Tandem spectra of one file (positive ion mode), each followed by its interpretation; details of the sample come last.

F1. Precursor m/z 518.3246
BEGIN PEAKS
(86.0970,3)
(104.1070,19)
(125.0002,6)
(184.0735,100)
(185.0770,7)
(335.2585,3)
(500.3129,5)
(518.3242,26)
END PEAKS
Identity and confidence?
Lipid: LPC 18:3 (C26H48NO7P, [M+H]+). Eluted at 6.6 min.
Peaks:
  104.1070 C5H14NO+
  125.0002 C2H6O4P+
  184.0735 C5H15NO4P+
  500.3129 C26H47NO6P+ (H2O lost)
  518.3242 precursor

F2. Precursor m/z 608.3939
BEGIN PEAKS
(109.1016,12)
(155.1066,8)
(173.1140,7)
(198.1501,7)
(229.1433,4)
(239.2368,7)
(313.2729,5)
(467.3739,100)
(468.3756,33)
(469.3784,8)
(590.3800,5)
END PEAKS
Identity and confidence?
The ion is C30H59NO9P+. Likely class: Glycerophospholipids. Eluted at 8.1 min.
Peaks:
  109.1016 C8H13+
  155.1066 C9H15O2+
  229.1433 C12H21O4+
  239.2368 C16H31O+
  313.2729 C19H37O3+
  467.3739 C28H51O5+ (C2H8NO4P lost)
  590.3800 C30H57NO8P+ (H2O lost)

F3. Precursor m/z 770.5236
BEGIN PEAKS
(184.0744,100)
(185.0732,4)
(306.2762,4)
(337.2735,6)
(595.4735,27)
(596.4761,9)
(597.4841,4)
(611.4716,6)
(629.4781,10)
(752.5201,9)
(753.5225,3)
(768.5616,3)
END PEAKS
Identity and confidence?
Unassigned. Eluted at 9.0 min.

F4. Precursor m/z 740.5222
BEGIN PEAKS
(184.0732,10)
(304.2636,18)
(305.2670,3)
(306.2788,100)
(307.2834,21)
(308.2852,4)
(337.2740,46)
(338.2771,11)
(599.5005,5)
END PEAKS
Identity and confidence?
The ion is C41H75NO8P+. Likely class: Glycerophospholipids. Eluted at 8.8 min.
Peaks:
  184.0732 C5H15NO4P+
  304.2636 C20H34NO+
  306.2788 C20H36NO+
  337.2740 C21H37O3+

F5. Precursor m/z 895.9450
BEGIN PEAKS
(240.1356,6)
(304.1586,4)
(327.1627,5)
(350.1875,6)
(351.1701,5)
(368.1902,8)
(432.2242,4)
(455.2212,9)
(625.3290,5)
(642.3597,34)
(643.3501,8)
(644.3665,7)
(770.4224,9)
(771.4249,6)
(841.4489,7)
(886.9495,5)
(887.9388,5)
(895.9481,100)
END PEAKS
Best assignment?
No annotation. Eluted at 3.7 min.

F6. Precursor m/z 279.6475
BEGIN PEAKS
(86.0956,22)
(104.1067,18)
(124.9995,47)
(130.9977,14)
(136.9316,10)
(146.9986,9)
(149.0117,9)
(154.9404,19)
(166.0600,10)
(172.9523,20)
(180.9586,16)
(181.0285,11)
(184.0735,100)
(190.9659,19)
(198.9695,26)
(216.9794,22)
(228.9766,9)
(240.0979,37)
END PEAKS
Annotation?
Unknown. Eluted at 6.8 min.

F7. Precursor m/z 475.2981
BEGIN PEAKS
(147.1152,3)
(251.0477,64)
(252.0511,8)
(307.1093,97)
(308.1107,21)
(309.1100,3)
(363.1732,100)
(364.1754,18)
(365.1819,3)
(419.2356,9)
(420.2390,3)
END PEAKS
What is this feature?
Likely formula C28H43O4P ([M+H]+, ion C28H44O4P+). Likely class: Organic phosphoric acids and derivatives. Eluted at 8.4 min.
Peaks:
  251.0477 C12H12O4P+
  307.1093 C16H20O4P+ (C12H24 lost)
  363.1732 C20H28O4P+ (C8H16 lost)
  419.2356 C24H36O4P+ (C4H8 lost)
Ranked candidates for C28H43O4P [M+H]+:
  bis(2,4-ditert-butylphenyl) hydrogen phosphate, CC(C)(C)c1ccc(OP(=O)(O)Oc2ccc(C(C)(C)C)cc2C(C)(C)C)c(C(C)(C)C)c1 (30%)
  bis(2,6-ditert-butylphenyl) hydrogen phosphate, CC(C)(C)c1cccc(C(C)(C)C)c1OP(=O)(O)Oc1c(C(C)(C)C)cccc1C(C)(C)C (7%)
  CC(C)(C)CC(C)(C)c1ccc(OP(=O)(O)Oc2ccc(C(C)(C)CC(C)(C)C)cc2)cc1 (4%)
  bis(3,5-ditert-butylphenyl) hydrogen phosphate, CC(C)(C)c1cc(OP(=O)(O)Oc2cc(C(C)(C)C)cc(C(C)(C)C)c2)cc(C(C)(C)C)c1 (3%)
  not listed (56%)

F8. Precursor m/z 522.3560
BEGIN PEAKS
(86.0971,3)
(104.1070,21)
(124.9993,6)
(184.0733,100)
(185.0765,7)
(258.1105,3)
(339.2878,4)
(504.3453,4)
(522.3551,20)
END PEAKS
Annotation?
Fragments are those of a lysophosphatidylcholine. Mass fits LPC 18:1, C26H52NO7P, as [M+H]+. Eluted at 7.3 min.
Peaks:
  104.1070 C5H14NO+
  124.9993 C2H6O4P+
  184.0733 C5H15NO4P+
  504.3453 C26H51NO6P+ (H2O lost)
  522.3551 precursor

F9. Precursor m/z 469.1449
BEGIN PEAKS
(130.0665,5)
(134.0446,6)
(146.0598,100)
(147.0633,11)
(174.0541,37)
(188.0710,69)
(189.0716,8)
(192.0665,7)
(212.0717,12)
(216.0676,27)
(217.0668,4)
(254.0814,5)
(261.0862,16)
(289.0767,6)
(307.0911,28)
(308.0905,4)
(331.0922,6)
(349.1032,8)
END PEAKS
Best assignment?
Likely formula C20H24N2O11 ([M+H]+, ion C20H25N2O11+). Eluted at 0.7 min.
Peaks:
  134.0446 C4H8NO4+
  146.0598 C9H8NO+
  174.0541 C10H8NO2+
  188.0710 C11H10NO2+
  216.0676 C15H8N2+•
  217.0668 C4H13N2O8+
  254.0814 C15H12NO3+
  261.0862 C13H13N2O4+
  289.0767 C8H17O11+ (C12H8N2 lost)
  307.0911 C14H15N2O6+ (C6H10O5 lost)
  308.0905 C18H14NO4+ (C2H11NO7 lost)
  331.0922 C16H15N2O6+ (C4H10O5 lost)
  349.1032 C16H17N2O7+ (C4H8O4 lost)
Ranked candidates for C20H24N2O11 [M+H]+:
  O=C(O)CC(NC(=O)CC1C(=O)N(C2OC(CO)C(O)C(O)C2O)c2ccccc21)C(=O)O (19%)
  not listed (81%)

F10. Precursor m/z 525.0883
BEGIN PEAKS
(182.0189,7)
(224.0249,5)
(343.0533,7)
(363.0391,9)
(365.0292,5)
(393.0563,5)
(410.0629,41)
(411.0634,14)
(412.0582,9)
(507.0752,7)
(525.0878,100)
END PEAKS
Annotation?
Unknown. Eluted at 1.8 min.

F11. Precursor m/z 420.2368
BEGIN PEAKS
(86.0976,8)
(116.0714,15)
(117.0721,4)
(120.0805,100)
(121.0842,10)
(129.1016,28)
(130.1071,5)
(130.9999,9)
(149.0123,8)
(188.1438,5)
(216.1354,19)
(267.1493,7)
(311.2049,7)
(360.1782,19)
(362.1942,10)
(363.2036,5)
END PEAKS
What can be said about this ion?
Not annotated. Eluted at 3.8 min.

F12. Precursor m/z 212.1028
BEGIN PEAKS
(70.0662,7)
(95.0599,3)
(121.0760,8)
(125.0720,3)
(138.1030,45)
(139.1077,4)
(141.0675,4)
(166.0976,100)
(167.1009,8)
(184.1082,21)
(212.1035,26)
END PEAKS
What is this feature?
Likely formula C9H13N3O3 ([M+H]+, ion C9H14N3O3+). Likely class: Carboxylic acids and derivatives. Eluted at 0.4 min.
Peaks:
  121.0760 C7H9N2+ (C2H5NO3 lost)
  138.1030 C7H12N3+ (C2H2O3 lost)
  166.0976 C8H12N3O+ (CH2O2 lost)
  184.1082 C8H14N3O2+ (CO lost)
  212.1035 precursor

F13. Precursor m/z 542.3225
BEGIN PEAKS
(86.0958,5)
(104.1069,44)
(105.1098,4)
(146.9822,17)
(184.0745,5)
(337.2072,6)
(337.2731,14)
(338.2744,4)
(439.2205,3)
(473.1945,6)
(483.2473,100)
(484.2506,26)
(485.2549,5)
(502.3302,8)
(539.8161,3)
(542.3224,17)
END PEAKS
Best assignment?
Likely formula C26H50NO7P ([M+Na]+, ion C26H50NNaO7P+). Likely class: Glycerophospholipids. Eluted at 6.9 min.
Peaks:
  86.0958 C5H12N+
  104.1069 C5H14NO+
  146.9822 C2H5NaO4P+
  337.2731 C21H37O3+
  483.2473 C23H41NaO7P+ (C3H9N lost)
  502.3302 C26H49NO6P+ (HNaO lost)
  542.3224 precursor

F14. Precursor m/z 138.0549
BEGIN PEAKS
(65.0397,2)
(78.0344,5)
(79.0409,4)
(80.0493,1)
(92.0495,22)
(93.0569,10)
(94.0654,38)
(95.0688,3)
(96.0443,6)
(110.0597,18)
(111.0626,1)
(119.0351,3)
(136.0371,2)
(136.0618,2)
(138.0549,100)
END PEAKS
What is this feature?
The ion is C7H8NO2+. Likely class: Pyridines and derivatives. Eluted at 0.3 min.
Peaks:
  78.0344 C5H4N+ (C2H4O2 lost)
  92.0495 C6H6N+ (CH2O2 lost)
  93.0569 C6H7N+•
  94.0654 C6H8N+ (CO2 lost)
  96.0443 C5H6NO+ (C2H2O lost)
  110.0597 C6H8NO+ (CO lost)
  138.0549 precursor

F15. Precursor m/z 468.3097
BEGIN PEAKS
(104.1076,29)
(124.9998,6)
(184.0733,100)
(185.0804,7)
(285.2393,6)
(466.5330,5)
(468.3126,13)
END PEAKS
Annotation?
Level 3: LPC 14:0 | C22H46NO7P | [M+H]+. Eluted at 6.5 min.
Peaks:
  104.1076 C5H14NO+
  124.9998 C2H6O4P+
  184.0733 C5H15NO4P+
  185.0804 C9H13O4+
  468.3126 precursor

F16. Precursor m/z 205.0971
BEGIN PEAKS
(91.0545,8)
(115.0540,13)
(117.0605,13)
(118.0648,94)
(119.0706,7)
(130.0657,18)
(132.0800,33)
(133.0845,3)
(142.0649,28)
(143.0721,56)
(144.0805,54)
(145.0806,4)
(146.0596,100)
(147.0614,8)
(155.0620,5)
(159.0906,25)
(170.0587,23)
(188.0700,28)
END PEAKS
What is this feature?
[M+H]+ of Tryptophan (C11H12N2O2); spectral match. NC(Cc1c[nH]c2ccccc12)C(=O)O. (Indoles and derivatives). Eluted at 1.0 min.
Peaks:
  91.0545 C7H7+ (C4H6N2O2 lost)
  115.0540 C9H7+ (C2H6N2O2 lost)
  118.0648 C8H8N+ (C3H5NO2 lost)
  130.0657 C9H8N+ indolylmethyl (quinolinium)
  132.0800 C9H10N+ (C2H3NO2 lost)
  142.0649 C10H8N+ (CH5NO2 lost)
  143.0721 C10H9N+•
  144.0805 C10H10N+ (CH3NO2 lost)
  146.0596 C9H8NO+ (C2H5NO lost)
  188.0700 C11H10NO2+ (NH3 lost)

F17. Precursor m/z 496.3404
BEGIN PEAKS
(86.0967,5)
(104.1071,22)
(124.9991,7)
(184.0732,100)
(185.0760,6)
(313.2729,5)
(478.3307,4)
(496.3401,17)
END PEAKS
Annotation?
LPC 16:0, C24H50NO7P, [M+H]+; lysophosphatidylcholine by its class-specific fragments. Eluted at 7.1 min.
Peaks:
  86.0967 C5H12N+
  104.1071 C5H14NO+
  124.9991 C2H6O4P+
  184.0732 C5H15NO4P+
  313.2729 C19H37O3+ (C5H14NO4P lost)
  478.3307 C24H49NO6P+ (H2O lost)
  496.3401 precursor

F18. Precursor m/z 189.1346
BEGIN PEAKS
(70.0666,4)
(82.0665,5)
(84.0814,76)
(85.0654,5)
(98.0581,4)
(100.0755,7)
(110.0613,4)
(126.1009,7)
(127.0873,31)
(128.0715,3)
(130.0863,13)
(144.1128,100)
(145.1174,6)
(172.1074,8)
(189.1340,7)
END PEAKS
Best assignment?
The ion is C7H17N4O2+. Likely class: Carboxylic acids and derivatives. Eluted at 0.3 min.
Peaks:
  84.0814 C5H10N+ (C2H7N3O2 lost)
  85.0654 C5H9O+ (C2H8N4O lost)
  100.0755 C5H10NO+ (C2H7N3O lost)
  127.0873 C6H11N2O+ (CH6N2O lost)
  130.0863 C6H12NO2+ (CH5N3 lost)
  144.1128 C6H14N3O+ (CH3NO lost)
  172.1074 C7H14N3O2+ (NH3 lost)
  189.1340 precursor

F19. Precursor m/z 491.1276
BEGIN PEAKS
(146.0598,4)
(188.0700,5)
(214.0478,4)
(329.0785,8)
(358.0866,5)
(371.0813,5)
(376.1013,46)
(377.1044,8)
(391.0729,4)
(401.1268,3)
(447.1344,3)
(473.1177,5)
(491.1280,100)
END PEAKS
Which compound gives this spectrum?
Likely formula C20H24N2O11 ([M+Na]+, ion C20H24N2NaO11+). Eluted at 0.7 min.
Peaks:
  146.0598 C9H8NO+
  188.0700 C11H10NO2+
  214.0478 C10H9NNaO3+
  358.0866 C13H19NaO10+•
  473.1177 C20H22N2NaO10+ (H2O lost)
  491.1280 precursor
Ranked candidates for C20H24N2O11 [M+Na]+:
  O=C(O)CC(NC(=O)CC1C(=O)N(C2OC(CO)C(O)C(O)C2O)c2ccccc21)C(=O)O (16%)
  O=C(O)CC(NC(=O)Cc1c[nH]c2cc(OC3OC(CO)C(O)C(O)C3O)ccc12)C(=O)O (in silico) (13%)
  O=C(O)CC(NC(=O)Cc1c[nH]c2ccc(OC3OC(CO)C(O)C(O)C3O)cc12)C(=O)O (in silico) (4%)
  not listed (67%)

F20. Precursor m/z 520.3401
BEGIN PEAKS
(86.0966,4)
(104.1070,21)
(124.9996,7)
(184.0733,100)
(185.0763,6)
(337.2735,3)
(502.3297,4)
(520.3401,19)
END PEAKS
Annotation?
Lipid: LPC 18:2 (C26H50NO7P, [M+H]+). Eluted at 6.9 min.
Peaks:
  86.0966 C5H12N+
  104.1070 C5H14NO+
  124.9996 C2H6O4P+
  184.0733 C5H15NO4P+
  502.3297 C26H49NO6P+ (H2O lost)
  520.3401 precursor

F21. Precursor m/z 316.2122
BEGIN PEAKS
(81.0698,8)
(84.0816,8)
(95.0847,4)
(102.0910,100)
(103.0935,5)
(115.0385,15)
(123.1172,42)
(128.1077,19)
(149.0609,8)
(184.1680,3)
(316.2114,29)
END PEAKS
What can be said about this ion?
Likely formula C16H29NO5 ([M+H]+, ion C16H30NO5+). Likely class: Fatty Acyls. Eluted at 2.7 min.
Peaks:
  81.0698 C6H9+
  84.0816 C5H10N+
  95.0847 C7H11+
  102.0910 C5H12NO+
  115.0385 C5H7O3+
  123.1172 C9H15+ (C7H15NO5 lost)
  128.1077 C7H14NO+ (C9H16O4 lost)
  316.2114 precursor
Ranked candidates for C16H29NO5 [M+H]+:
  COC(=O)CCC(=O)OCCN1C(C)(C)CC(O)CC1(C)C (11%)
  CC1(C)CC(OC(=O)CCCC(=O)O)CC(C)(C)N1CCO (in silico) (3%)
  COC(=O)CCC(=O)OC1CC(C)(C)N(CCO)C(C)(C)C1 (in silico) (3%)
  not listed (83%)

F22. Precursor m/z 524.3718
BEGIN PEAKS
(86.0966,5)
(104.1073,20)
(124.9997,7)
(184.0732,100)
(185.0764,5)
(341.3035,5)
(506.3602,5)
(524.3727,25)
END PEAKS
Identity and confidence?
LPC 18:0, C26H54NO7P, [M+H]+; lysophosphatidylcholine by its class-specific fragments. Eluted at 7.7 min.
Peaks:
  86.0966 C5H12N+
  104.1073 C5H14NO+
  124.9997 C2H6O4P+
  184.0732 C5H15NO4P+
  341.3035 C21H41O3+ (C5H14NO4P lost)
  506.3602 C26H53NO6P+ (H2O lost)
  524.3727 precursor

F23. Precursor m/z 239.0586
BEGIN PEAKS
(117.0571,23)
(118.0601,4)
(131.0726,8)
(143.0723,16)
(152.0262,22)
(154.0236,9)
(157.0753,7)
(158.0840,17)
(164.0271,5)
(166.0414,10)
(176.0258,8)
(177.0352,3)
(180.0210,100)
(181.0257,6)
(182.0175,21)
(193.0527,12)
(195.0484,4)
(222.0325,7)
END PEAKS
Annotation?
Likely formula C11H11ClN2O2 ([M+H]+, ion C11H12ClN2O2+). Eluted at 3.2 min.
Peaks:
  117.0571 C8H7N+•
  143.0723 C10H9N+•
  152.0262 C8H7ClN+ (C3H5NO2 lost)
  157.0753 C10H9N2+ (CH3ClO2 lost)
  158.0840 C10H10N2+•
  166.0414 C9H9ClN+ (C2H3NO2 lost)
  176.0258 C10H7ClN+ (CH5NO2 lost)
  180.0210 C9H7ClNO+ (C2H5NO lost)
  193.0527 C10H10ClN2+ (CH2O2 lost)
  222.0325 C11H9ClNO2+ (NH3 lost)
Ranked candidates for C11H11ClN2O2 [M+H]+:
  NC(Cc1c[nH]c2cc(Cl)ccc12)C(=O)O (21%)
  NC(Cc1c[nH]c2c(Cl)cccc12)C(=O)O (17%)
  2-amino-3-(4-chloro-1H-indol-3-yl)propanoic acid, NC(Cc1c[nH]c2cccc(Cl)c12)C(=O)O (10%)
  5-chloro-dl-tryptophan, NC(Cc1c[nH]c2ccc(Cl)cc12)C(=O)O (5%)
  not listed (47%)

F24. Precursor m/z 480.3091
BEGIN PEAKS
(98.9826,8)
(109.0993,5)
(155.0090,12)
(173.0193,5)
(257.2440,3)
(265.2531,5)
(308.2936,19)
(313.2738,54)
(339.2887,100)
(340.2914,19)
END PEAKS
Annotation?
Lipid: LPE 18:1 (C23H46NO7P, [M+H]+). Eluted at 7.2 min.
Peaks:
  265.2531 C18H33O+
  308.2936 C20H38NO+ (C3H9O6P lost)
  313.2738 C19H37O3+ (C4H10NO4P lost)
  339.2887 C21H39O3+ (C2H8NO4P lost)

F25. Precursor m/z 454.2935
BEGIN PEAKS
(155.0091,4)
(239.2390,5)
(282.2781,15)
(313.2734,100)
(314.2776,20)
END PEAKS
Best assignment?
Level 3: LPE 16:0 | C21H44NO7P | [M+H]+. Eluted at 7.1 min.
Peaks:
  282.2781 C18H36NO+ (C3H9O6P lost)
  313.2734 C19H37O3+ (C2H8NO4P lost)

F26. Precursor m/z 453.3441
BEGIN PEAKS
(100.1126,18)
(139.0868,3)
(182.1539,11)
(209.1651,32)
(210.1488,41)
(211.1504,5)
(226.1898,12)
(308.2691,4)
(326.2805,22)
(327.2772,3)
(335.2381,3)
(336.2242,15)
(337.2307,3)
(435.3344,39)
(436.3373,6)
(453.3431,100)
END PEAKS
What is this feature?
The ion is C24H45N4O4+. Likely class: Lactams. Eluted at 3.9 min.
Peaks:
  100.1126 C6H14N+
  139.0868 C7H11N2O+
  182.1539 C11H20NO+
  209.1651 C12H21N2O+
  210.1488 C12H20NO2+
  308.2691 C18H34N3O+ (C6H11NO3 lost)
  326.2805 C18H36N3O2+ (C6H9NO2 lost)
  435.3344 C24H43N4O3+ (H2O lost)
  453.3431 precursor

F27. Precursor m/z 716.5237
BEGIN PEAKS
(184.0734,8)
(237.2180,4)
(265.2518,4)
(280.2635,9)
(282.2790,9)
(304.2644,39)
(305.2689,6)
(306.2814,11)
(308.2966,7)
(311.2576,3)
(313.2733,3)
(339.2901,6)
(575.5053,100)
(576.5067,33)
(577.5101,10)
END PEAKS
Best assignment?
The ion is C39H75NO8P+. Likely class: Glycerophospholipids. Eluted at 9.1 min.
Peaks:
  184.0734 C5H15NO4P+
  265.2518 C18H33O+
  280.2635 C18H34NO+
  282.2790 C18H36NO+
  304.2644 C20H34NO+
  339.2901 C21H39O3+
  575.5053 C37H67O4+ (C2H8NO4P lost)

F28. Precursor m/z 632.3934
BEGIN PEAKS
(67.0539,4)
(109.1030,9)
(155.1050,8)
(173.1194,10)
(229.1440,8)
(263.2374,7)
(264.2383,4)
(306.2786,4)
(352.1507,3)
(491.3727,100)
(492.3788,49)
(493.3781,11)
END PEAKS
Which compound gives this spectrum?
The ion is C32H59NO9P+. Likely class: Glycerophospholipids. Eluted at 7.7 min.
Peaks:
  229.1440 C12H21O4+
  263.2374 C18H31O+
  306.2786 C20H36NO+
  491.3727 C30H51O5+ (C2H8NO4P lost)

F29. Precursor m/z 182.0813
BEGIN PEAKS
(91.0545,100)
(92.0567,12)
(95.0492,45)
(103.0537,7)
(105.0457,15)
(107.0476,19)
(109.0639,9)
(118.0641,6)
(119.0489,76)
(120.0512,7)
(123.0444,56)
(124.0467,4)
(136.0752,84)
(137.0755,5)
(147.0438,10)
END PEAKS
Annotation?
Level 2: Tyrosine | C9H11NO3 | [M+H]+ | NC(Cc1ccc(O)cc1)C(=O)O. Belongs to Carboxylic acids and derivatives. Eluted at 0.4 min.
Peaks:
  91.0545 C7H7+ benzyl/tropylium
  95.0492 C6H7O+ (C3H5NO2 lost)
  103.0537 C8H7+ (CH5NO3 lost)
  109.0639 C7H9O+ (C2H3NO2 lost)
  119.0489 C8H7O+ (CH5NO2 lost)
  123.0444 C7H7O2+ (C2H5NO lost)
  136.0752 C8H10NO+ tyrosine immonium
  147.0438 C9H7O2+ (H2O + NH3 lost)

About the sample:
Source given for the study: food metagenome
Mass spectrometer: maXis
Extract: ethanol-water
Material: food
Method: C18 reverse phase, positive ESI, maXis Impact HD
Study: GFOP - Food - Plate1-26;28
